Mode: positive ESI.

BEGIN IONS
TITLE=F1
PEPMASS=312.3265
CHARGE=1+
256.3002 44 C17H38N+
284.2932 100 C18H38NO+
312.3256 14 precursor
END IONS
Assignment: The ion is C20H42NO+. RT = 224 s

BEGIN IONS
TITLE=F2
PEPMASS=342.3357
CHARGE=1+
175.1483 3
284.2939 100 C18H38NO+
301.2831 7
314.3359 5
319.2971 23
336.3258 34
342.3326 13 precursor
END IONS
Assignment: The ion is C21H44NO2+. RT = 234 s

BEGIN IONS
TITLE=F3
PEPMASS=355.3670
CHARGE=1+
303.3044 10
321.3151 19
338.3411 100 C22H44NO+
END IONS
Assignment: Best ion formula, uncertain: C22H47N2O+. RT = 273 s

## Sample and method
Organism: Homo sapiens
Sample metadata: material: plasma
Dataset: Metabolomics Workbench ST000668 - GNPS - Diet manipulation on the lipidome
